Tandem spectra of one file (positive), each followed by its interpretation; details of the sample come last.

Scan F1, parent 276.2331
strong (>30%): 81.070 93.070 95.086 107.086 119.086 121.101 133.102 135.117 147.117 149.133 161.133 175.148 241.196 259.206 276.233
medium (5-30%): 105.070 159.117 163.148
Composition C18H30NO+; not identified further. RT 9.0 min.
Peak assignments: m/z 81.070 C6H9+; m/z 93.070 C7H9+; m/z 95.086 C7H11+; m/z 105.070 C8H9+; m/z 107.086 C8H11+; m/z 119.086 C9H11+; m/z 121.101 C9H13+; m/z 133.102 C10H13+; m/z 135.117 C10H15+; m/z 147.117 C11H15+; m/z 149.133 C11H17+; m/z 159.117 C12H15+; m/z 161.133 C12H17+; m/z 163.148 C12H19+; m/z 175.148 C13H19+; m/z 241.196 C18H25+ loss of H2O + NH3; m/z 259.206 C18H27O+ loss of NH3; m/z 276.233 C18H30NO+ precursor

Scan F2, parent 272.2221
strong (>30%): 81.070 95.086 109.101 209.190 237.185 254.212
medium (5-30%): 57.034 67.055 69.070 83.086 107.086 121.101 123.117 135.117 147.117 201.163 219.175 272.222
Composition C15H30NO3+; not identified further. RT 9.1 min.
Peak assignments: m/z 57.034 C3H5O+; m/z 67.055 C5H7+; m/z 69.070 C5H9+; m/z 81.070 C6H9+; m/z 83.086 C6H11+; m/z 95.086 C7H11+; m/z 107.086 C8H11+; m/z 109.101 C8H13+; m/z 121.101 C9H13+; m/z 123.117 C9H15+; m/z 135.117 C10H15+; m/z 147.117 C11H15+; m/z 201.163 C15H21+ loss of H9NO3; m/z 209.190 C14H25O+ loss of CH5NO2; m/z 219.175 C15H23O+ loss of 2 H2O + NH3; m/z 237.185 C15H25O2+ loss of H2O + NH3; m/z 254.212 C15H28NO2+ loss of H2O; m/z 272.222 C15H30NO3+ precursor

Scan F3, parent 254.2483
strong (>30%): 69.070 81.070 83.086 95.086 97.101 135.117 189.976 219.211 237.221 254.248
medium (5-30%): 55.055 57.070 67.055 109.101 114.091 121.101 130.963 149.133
Composition C16H32NO+; not identified further. Likely class: Fatty Acyls. RT 9.1 min.
Peak assignments: m/z 55.055 C4H7+; m/z 57.070 C4H9+; m/z 67.055 C5H7+; m/z 69.070 C5H9+; m/z 81.070 C6H9+; m/z 83.086 C6H11+; m/z 95.086 C7H11+; m/z 97.101 C7H13+; m/z 109.101 C8H13+; m/z 114.091 C6H12NO+; m/z 121.101 C9H13+; m/z 135.117 C10H15+; m/z 219.211 C16H27+ loss of H2O + NH3; m/z 237.221 C16H29O+ loss of NH3; m/z 254.248 C16H32NO+ precursor

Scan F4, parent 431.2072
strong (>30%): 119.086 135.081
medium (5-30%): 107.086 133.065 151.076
Ion formula probably C24H31O7+. RT 9.1 min.
Peak assignments: m/z 107.086 C8H11+; m/z 119.086 C9H11+; m/z 133.065 C9H9O+; m/z 135.081 C9H11O+; m/z 151.076 C9H11O2+

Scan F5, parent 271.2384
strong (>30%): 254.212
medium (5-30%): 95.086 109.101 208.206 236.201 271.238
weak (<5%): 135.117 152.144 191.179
Composition C15H31N2O2+; not identified further. Likely class: Fatty Acyls. RT 9.1 min.
Peak assignments: m/z 95.086 C7H11+; m/z 109.101 C8H13+; m/z 135.117 C10H15+; m/z 152.144 C10H18N+; m/z 191.179 C14H23+ loss of CH8N2O2; m/z 208.206 C14H26N+ loss of CH5NO2; m/z 236.201 C15H26NO+ loss of H2O + NH3; m/z 254.212 C15H28NO2+ loss of NH3; m/z 271.238 C15H31N2O2+ precursor

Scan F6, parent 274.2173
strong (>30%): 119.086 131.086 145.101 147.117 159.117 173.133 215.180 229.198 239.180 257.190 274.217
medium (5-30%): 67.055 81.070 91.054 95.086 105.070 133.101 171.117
Composition C18H28NO+; not identified further. RT 9.1 min.
Peak assignments: m/z 67.055 C5H7+; m/z 81.070 C6H9+; m/z 91.054 C7H7+; m/z 95.086 C7H11+; m/z 105.070 C8H9+; m/z 119.086 C9H11+; m/z 131.086 C10H11+; m/z 133.101 C10H13+; m/z 145.101 C11H13+; m/z 147.117 C11H15+; m/z 159.117 C12H15+; m/z 171.117 C13H15+; m/z 173.133 C13H17+; m/z 215.180 C16H23+ loss of C2H5NO; m/z 239.180 C18H23+ loss of H2O + NH3; m/z 257.190 C18H25O+ loss of NH3; m/z 274.217 C18H28NO+ precursor

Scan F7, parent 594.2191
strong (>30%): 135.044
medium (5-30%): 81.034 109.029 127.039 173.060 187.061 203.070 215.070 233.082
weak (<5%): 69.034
Ion C28H36NO13+, likely [M+NH4]+ of C28H32O13; structure open. RT 9.2 min.
Peak assignments: m/z 69.034 C4H5O+; m/z 81.034 C5H5O+; m/z 109.029 C6H5O2+; m/z 127.039 C6H7O3+; m/z 135.044 C8H7O2+; m/z 173.060 C11H9O2+; m/z 187.061 C8H11O5+; m/z 203.070 C12H11O3+; m/z 215.070 C13H11O3+; m/z 233.082 C13H13O4+

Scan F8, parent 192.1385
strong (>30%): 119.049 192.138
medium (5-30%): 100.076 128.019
Composition C12H18NO+; not identified further. RT 9.2 min.
Peak assignments: m/z 100.076 C5H10NO+ loss of C7H8; m/z 119.049 C8H7O+ loss of C4H11N; m/z 192.138 C12H18NO+ precursor

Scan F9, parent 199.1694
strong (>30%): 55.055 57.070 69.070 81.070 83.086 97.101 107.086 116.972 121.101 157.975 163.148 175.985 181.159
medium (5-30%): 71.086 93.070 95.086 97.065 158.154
Composition C12H23O2+; not identified further. RT 9.4 min.
Peak assignments: m/z 55.055 C4H7+; m/z 57.070 C4H9+; m/z 69.070 C5H9+; m/z 71.086 C5H11+; m/z 81.070 C6H9+; m/z 83.086 C6H11+; m/z 93.070 C7H9+; m/z 95.086 C7H11+; m/z 97.065 C6H9O+; m/z 97.101 C7H13+; m/z 107.086 C8H11+ loss of C4H12O2; m/z 121.101 C9H13+ loss of C3H10O2; m/z 163.148 C12H19+ loss of 2 H2O; m/z 181.159 C12H21O+ loss of H2O

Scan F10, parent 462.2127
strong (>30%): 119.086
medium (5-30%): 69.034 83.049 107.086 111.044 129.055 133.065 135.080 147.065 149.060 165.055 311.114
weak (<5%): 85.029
Ion C24H32NO8+, likely [M+NH4]+ of C24H28O8; structure open. RT 9.4 min.
Peak assignments: m/z 69.034 C4H5O+; m/z 83.049 C5H7O+; m/z 85.029 C4H5O2+; m/z 107.086 C8H11+; m/z 111.044 C6H7O2+; m/z 119.086 C9H11+; m/z 129.055 C6H9O3+; m/z 133.065 C9H9O+; m/z 135.080 C9H11O+; m/z 147.065 C6H11O4+; m/z 149.060 C9H9O2+; m/z 165.055 C9H9O3+; m/z 311.114 C15H19O7+

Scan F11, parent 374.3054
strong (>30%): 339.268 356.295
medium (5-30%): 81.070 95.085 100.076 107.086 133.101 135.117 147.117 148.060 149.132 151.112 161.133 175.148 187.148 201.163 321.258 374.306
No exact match. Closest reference: Hyodeoxycholic acid, CC(CCC(=O)O)C1CCC2C3CC(O)C4CC(O)CCC4(C)C3CCC12C ([M+H-H2O]+ 375.2894), shifted by -0.9840 (+HN -O). (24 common, 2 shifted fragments) Ion formula C24H40NO2+. The formula is firmer than the structure. RT 9.4 min.
Peak assignments: m/z 81.070 C6H9+; m/z 95.085 C7H11+; m/z 107.086 C8H11+; m/z 133.101 C10H13+; m/z 135.117 C10H15+; m/z 147.117 C11H15+; m/z 149.132 C11H17+; m/z 161.133 C12H17+; m/z 175.148 C13H19+; m/z 187.148 C14H19+; m/z 201.163 C15H21+; m/z 321.258 C24H33+ loss of 2 H2O + NH3; m/z 339.268 C24H35O+ loss of H2O + NH3; m/z 356.295 C24H38NO+ loss of H2O; m/z 374.306 C24H40NO2+ precursor

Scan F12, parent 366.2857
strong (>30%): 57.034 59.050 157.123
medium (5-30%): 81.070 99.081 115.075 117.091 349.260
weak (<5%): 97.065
Ion C18H40NO6+, likely [M+NH4]+ of C18H36O6; structure open. RT 9.6 min.
Ranked candidates for C18H36O6 [M+NH4]+: C=CCOCC(C)OCC(C)OCC(C)OCC(C)OCC(C)O: 0.38; C=CCOC(C)COC(C)COC(C)COC(C)COC(C)CO: 0.17; CC1COC(C)COC(C)COC(C)COC(C)COC(C)CO1: 0.16; other: 0.29
Peak assignments: m/z 57.034 C3H5O+; m/z 59.050 C3H7O+; m/z 81.070 C6H9+; m/z 97.065 C6H9O+; m/z 99.081 C6H11O+; m/z 115.075 C6H11O2+; m/z 117.091 C6H13O2+; m/z 157.123 C9H17O2+; m/z 349.260 C18H37O6+ loss of NH3

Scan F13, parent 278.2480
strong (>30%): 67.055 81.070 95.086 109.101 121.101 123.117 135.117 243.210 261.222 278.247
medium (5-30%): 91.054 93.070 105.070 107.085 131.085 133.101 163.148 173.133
Composition C18H32NO+; not identified further. RT 9.6 min.
Peak assignments: m/z 67.055 C5H7+; m/z 81.070 C6H9+; m/z 91.054 C7H7+; m/z 93.070 C7H9+; m/z 95.086 C7H11+; m/z 105.070 C8H9+; m/z 107.085 C8H11+; m/z 109.101 C8H13+; m/z 121.101 C9H13+; m/z 123.117 C9H15+; m/z 131.085 C10H11+; m/z 133.101 C10H13+; m/z 135.117 C10H15+; m/z 163.148 C12H19+; m/z 243.210 C18H27+ loss of H2O + NH3; m/z 261.222 C18H29O+ loss of NH3; m/z 278.247 C18H32NO+ precursor

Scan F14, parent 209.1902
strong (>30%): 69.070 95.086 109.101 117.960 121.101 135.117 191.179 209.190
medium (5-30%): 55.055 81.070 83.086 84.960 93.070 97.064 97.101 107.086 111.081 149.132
Composition C14H25O+; not identified further. Likely class: Fatty Acyls. RT 9.6 min.
Peak assignments: m/z 55.055 C4H7+; m/z 69.070 C5H9+; m/z 81.070 C6H9+; m/z 83.086 C6H11+; m/z 93.070 C7H9+; m/z 95.086 C7H11+; m/z 97.064 C6H9O+; m/z 97.101 C7H13+; m/z 107.086 C8H11+; m/z 109.101 C8H13+; m/z 111.081 C7H11O+ loss of C7H14; m/z 121.101 C9H13+ loss of C5H12O; m/z 135.117 C10H15+ loss of C4H10O; m/z 149.132 C11H17+ loss of C3H8O; m/z 191.179 C14H23+ loss of H2O; m/z 209.190 C14H25O+ precursor

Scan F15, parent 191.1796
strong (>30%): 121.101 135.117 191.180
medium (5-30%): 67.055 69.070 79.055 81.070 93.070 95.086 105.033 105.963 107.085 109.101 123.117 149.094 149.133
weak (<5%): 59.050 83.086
Composition C14H23+; not identified further. May be an in-source fragment. Co-elutes with F14, which gives this ion as a fragment: possibly formed in the source. RT 9.7 min.
Peak assignments: m/z 67.055 C5H7+; m/z 69.070 C5H9+; m/z 79.055 C6H7+; m/z 81.070 C6H9+; m/z 83.086 C6H11+; m/z 93.070 C7H9+ loss of C7H14; m/z 95.086 C7H11+ loss of C7H12; m/z 107.085 C8H11+ loss of C6H12; m/z 109.101 C8H13+ loss of C6H10; m/z 121.101 C9H13+ loss of C5H10; m/z 123.117 C9H15+ loss of C5H8; m/z 135.117 C10H15+ loss of C4H8; m/z 149.133 C11H17+ loss of C3H6; m/z 191.180 C14H23+ precursor

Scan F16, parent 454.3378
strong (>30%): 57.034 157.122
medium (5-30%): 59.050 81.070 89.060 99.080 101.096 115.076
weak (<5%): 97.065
Ion C22H48NO8+, likely [M+NH4]+ of C22H44O8; structure open. Likely class: Organooxygen compounds. RT 9.7 min.
Peak assignments: m/z 57.034 C3H5O+; m/z 59.050 C3H7O+; m/z 81.070 C6H9+; m/z 89.060 C4H9O2+; m/z 97.065 C6H9O+; m/z 99.080 C6H11O+; m/z 101.096 C6H13O+; m/z 115.076 C6H11O2+; m/z 157.122 C9H17O2+

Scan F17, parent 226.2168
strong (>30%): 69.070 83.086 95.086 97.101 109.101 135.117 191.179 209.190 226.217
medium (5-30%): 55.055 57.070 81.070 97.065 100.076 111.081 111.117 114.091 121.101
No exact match. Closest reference: FA 18:1 amide ([M+H]+ 282.2791), shifted by -56.0626 (-C4H8). (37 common, 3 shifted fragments) Ion C14H28NO+, neutral C14H27NO. Most simply C4H8 fewer (shorter chain), position undetermined. RT 9.7 min.
Peak assignments: m/z 55.055 C4H7+; m/z 57.070 C4H9+; m/z 69.070 C5H9+; m/z 81.070 C6H9+; m/z 83.086 C6H11+; m/z 95.086 C7H11+; m/z 97.065 C6H9O+; m/z 97.101 C7H13+; m/z 100.076 C5H10NO+; m/z 109.101 C8H13+; m/z 111.081 C7H11O+; m/z 111.117 C8H15+; m/z 114.091 C6H12NO+; m/z 121.101 C9H13+; m/z 191.179 C14H23+ loss of H2O + NH3; m/z 209.190 C14H25O+ loss of NH3; m/z 226.217 C14H28NO+ precursor

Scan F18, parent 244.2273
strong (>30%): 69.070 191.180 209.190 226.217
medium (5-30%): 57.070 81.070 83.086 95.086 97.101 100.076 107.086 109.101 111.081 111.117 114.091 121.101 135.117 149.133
Composition C14H30NO2+; not identified further. RT 9.7 min.
Peak assignments: m/z 57.070 C4H9+; m/z 69.070 C5H9+; m/z 81.070 C6H9+; m/z 83.086 C6H11+; m/z 95.086 C7H11+; m/z 97.101 C7H13+; m/z 100.076 C5H10NO+; m/z 107.086 C8H11+; m/z 109.101 C8H13+; m/z 111.081 C7H11O+; m/z 111.117 C8H15+; m/z 114.091 C6H12NO+; m/z 121.101 C9H13+; m/z 149.133 C11H17+ loss of C3H13NO2; m/z 191.180 C14H23+ loss of 2 H2O + NH3; m/z 209.190 C14H25O+ loss of H2O + NH3; m/z 226.217 C14H28NO+ loss of H2O

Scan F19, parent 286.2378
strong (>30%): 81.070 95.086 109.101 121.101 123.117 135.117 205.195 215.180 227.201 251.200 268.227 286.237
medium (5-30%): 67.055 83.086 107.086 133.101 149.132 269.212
Composition C16H32NO3+; not identified further. RT 9.7 min.
Peak assignments: m/z 67.055 C5H7+; m/z 81.070 C6H9+; m/z 83.086 C6H11+; m/z 95.086 C7H11+; m/z 107.086 C8H11+; m/z 109.101 C8H13+; m/z 121.101 C9H13+; m/z 123.117 C9H15+; m/z 133.101 C10H13+; m/z 135.117 C10H15+; m/z 149.132 C11H17+; m/z 205.195 C15H25+ loss of CH7NO3; m/z 215.180 C16H23+ loss of H9NO3; m/z 227.201 C14H27O2+ loss of C2H5NO; m/z 251.200 C16H27O2+ loss of H2O + NH3; m/z 268.227 C16H30NO2+ loss of H2O; m/z 269.212 C16H29O3+ loss of NH3; m/z 286.237 C16H32NO3+ precursor

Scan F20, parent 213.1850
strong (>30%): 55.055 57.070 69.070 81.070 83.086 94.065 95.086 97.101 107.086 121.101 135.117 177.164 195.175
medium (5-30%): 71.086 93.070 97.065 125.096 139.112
Composition C13H25O2+; not identified further. RT 9.8 min.
Ranked candidates: 13-Hydroxytridecanoic acid, O=C(O)CCCCCCCCCCCCO as [M+H-H2O]+: 0.04; delta-Tridecalactone, CCCCCCCCC1CCCC(=O)O1 as [M+H]+: 0.04; 8-hydroxytridecanoic acid, CCCCCC(O)CCCCCCC(=O)O as [M+H-H2O]+: 0.03; other: 0.89
Peak assignments: m/z 55.055 C4H7+; m/z 57.070 C4H9+; m/z 69.070 C5H9+; m/z 71.086 C5H11+; m/z 81.070 C6H9+; m/z 83.086 C6H11+; m/z 93.070 C7H9+; m/z 95.086 C7H11+; m/z 97.065 C6H9O+; m/z 97.101 C7H13+; m/z 107.086 C8H11+; m/z 125.096 C8H13O+ loss of C5H12O; m/z 135.117 C10H15+ loss of C3H10O2; m/z 139.112 C9H15O+ loss of C4H10O; m/z 177.164 C13H21+ loss of 2 H2O; m/z 195.175 C13H23O+ loss of H2O

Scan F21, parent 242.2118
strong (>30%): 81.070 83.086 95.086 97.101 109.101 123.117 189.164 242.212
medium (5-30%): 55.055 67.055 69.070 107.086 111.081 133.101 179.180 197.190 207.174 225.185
Composition C14H28NO2+; not identified further. RT 9.9 min.
Peak assignments: m/z 55.055 C4H7+; m/z 67.055 C5H7+; m/z 69.070 C5H9+; m/z 81.070 C6H9+; m/z 83.086 C6H11+; m/z 95.086 C7H11+; m/z 97.101 C7H13+; m/z 107.086 C8H11+; m/z 109.101 C8H13+; m/z 111.081 C7H11O+; m/z 123.117 C9H15+; m/z 133.101 C10H13+; m/z 179.180 C13H23+ loss of CH5NO2; m/z 189.164 C14H21+ loss of 2 H2O + NH3; m/z 197.190 C13H25O+ loss of CH3NO; m/z 207.174 C14H23O+ loss of H2O + NH3; m/z 225.185 C14H25O2+ loss of NH3; m/z 242.212 C14H28NO2+ precursor

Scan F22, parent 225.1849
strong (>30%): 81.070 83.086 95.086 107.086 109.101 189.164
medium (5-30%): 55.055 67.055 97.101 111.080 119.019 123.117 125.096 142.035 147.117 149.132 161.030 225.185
Composition C14H25O2+; not identified further. Co-elutes with F21, which gives this ion as a fragment: possibly formed in the source. RT 9.9 min.
Peak assignments: m/z 55.055 C4H7+; m/z 67.055 C5H7+; m/z 81.070 C6H9+; m/z 83.086 C6H11+; m/z 95.086 C7H11+; m/z 97.101 C7H13+; m/z 107.086 C8H11+; m/z 109.101 C8H13+; m/z 111.080 C7H11O+; m/z 123.117 C9H15+; m/z 125.096 C8H13O+; m/z 147.117 C11H15+ loss of C3H10O2; m/z 149.132 C11H17+ loss of C3H8O2; m/z 189.164 C14H21+ loss of 2 H2O; m/z 225.185 C14H25O2+ precursor

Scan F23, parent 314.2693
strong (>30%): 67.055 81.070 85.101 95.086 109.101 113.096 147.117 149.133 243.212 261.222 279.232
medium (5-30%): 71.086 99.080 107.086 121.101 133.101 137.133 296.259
Composition C18H36NO3+; not identified further. RT 10.1 min.
Peak assignments: m/z 67.055 C5H7+; m/z 71.086 C5H11+; m/z 81.070 C6H9+; m/z 85.101 C6H13+; m/z 95.086 C7H11+; m/z 99.080 C6H11O+; m/z 107.086 C8H11+; m/z 109.101 C8H13+; m/z 113.096 C7H13O+; m/z 121.101 C9H13+; m/z 133.101 C10H13+; m/z 137.133 C10H17+; m/z 147.117 C11H15+; m/z 149.133 C11H17+; m/z 243.212 C18H27+ loss of H9NO3; m/z 261.222 C18H29O+ loss of 2 H2O + NH3; m/z 279.232 C18H31O2+ loss of H2O + NH3; m/z 296.259 C18H34NO2+ loss of H2O

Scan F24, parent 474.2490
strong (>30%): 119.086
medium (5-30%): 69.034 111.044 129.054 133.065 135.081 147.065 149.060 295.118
Not annotated. RT 10.2 min.

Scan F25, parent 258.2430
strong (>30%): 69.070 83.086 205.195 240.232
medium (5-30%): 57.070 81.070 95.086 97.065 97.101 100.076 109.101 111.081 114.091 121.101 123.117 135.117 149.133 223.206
Composition C15H32NO2+; not identified further. RT 10.4 min.
Peak assignments: m/z 57.070 C4H9+; m/z 69.070 C5H9+; m/z 81.070 C6H9+; m/z 83.086 C6H11+; m/z 95.086 C7H11+; m/z 97.065 C6H9O+; m/z 97.101 C7H13+; m/z 100.076 C5H10NO+; m/z 109.101 C8H13+; m/z 111.081 C7H11O+; m/z 114.091 C6H12NO+; m/z 121.101 C9H13+; m/z 123.117 C9H15+; m/z 135.117 C10H15+; m/z 205.195 C15H25+ loss of 2 H2O + NH3; m/z 223.206 C15H27O+ loss of H2O + NH3; m/z 240.232 C15H30NO+ loss of H2O

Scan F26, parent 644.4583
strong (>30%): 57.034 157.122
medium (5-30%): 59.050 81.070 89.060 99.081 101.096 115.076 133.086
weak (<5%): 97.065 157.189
Ion C31H66NO12+, likely [M+NH4]+ of C31H62O12; structure open. Likely class: Organooxygen compounds. RT 10.4 min.
Ranked candidates for C31H62O12 [M+NH4]+: C=CCOCC(C)OCC(C)OCC(C)OCC(C)OCC(C)OCC(C)OCCOCCOCCOCCOCCO (in silico): 0.10; other: 0.90
Peak assignments: m/z 57.034 C3H5O+; m/z 59.050 C3H7O+; m/z 81.070 C6H9+; m/z 89.060 C4H9O2+; m/z 97.065 C6H9O+; m/z 99.081 C6H11O+; m/z 101.096 C6H13O+; m/z 115.076 C6H11O2+; m/z 133.086 C6H13O3+; m/z 157.122 C9H17O2+

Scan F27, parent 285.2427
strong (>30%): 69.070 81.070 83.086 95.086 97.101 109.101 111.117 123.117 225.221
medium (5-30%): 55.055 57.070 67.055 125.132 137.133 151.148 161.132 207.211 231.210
Level 3: related to the [M+H-H2O]+ ion of 8-hydroxy-8-(3-octyloxiran-2-yl)octanoic acid, CCCCCCCCC1OC1C(O)CCCCCCC(=O)O, with -C (-12.0000 Da). (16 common, 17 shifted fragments) Ion formula C17H33O3+. The scaffold is a hypothesis. RT 10.6 min.
Peak assignments: m/z 55.055 C4H7+; m/z 57.070 C4H9+; m/z 67.055 C5H7+; m/z 69.070 C5H9+; m/z 81.070 C6H9+; m/z 83.086 C6H11+; m/z 95.086 C7H11+; m/z 97.101 C7H13+; m/z 109.101 C8H13+; m/z 111.117 C8H15+; m/z 123.117 C9H15+; m/z 125.132 C9H17+; m/z 137.133 C10H17+; m/z 151.148 C11H19+; m/z 231.210 C17H27+ loss of 3 H2O

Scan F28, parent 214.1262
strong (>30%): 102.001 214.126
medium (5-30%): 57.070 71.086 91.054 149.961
Composition C11H20NOS+; not identified further. RT 10.8 min.
Peak assignments: m/z 57.070 C4H9+; m/z 71.086 C5H11+; m/z 91.054 C7H7+; m/z 102.001 C3H4NOS+; m/z 214.126 C11H20NOS+ precursor

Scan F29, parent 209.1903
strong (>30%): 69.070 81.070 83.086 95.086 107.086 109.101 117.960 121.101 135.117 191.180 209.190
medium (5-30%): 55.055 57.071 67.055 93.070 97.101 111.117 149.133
Composition C14H25O+; not identified further. Likely class: Fatty Acyls. RT 10.8 min.
Peak assignments: m/z 55.055 C4H7+; m/z 57.071 C4H9+; m/z 67.055 C5H7+; m/z 69.070 C5H9+; m/z 81.070 C6H9+; m/z 83.086 C6H11+; m/z 93.070 C7H9+; m/z 95.086 C7H11+; m/z 97.101 C7H13+; m/z 107.086 C8H11+; m/z 109.101 C8H13+; m/z 111.117 C8H15+ loss of C6H10O; m/z 121.101 C9H13+ loss of C5H12O; m/z 135.117 C10H15+ loss of C4H10O; m/z 149.133 C11H17+ loss of C3H8O; m/z 191.180 C14H23+ loss of H2O; m/z 209.190 C14H25O+ precursor

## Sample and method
Organism: Bacteroides thetaiotaomicron
Mass spectrometer: Q Exactive
Sample metadata: strain: VPI-5482; time: 0 h; method: C18 reverse phase, positive mode, Q Exactive; treatment: Buns extract; extract: C18 SPE, methanol-water (1:1); medium: PSB
Dataset: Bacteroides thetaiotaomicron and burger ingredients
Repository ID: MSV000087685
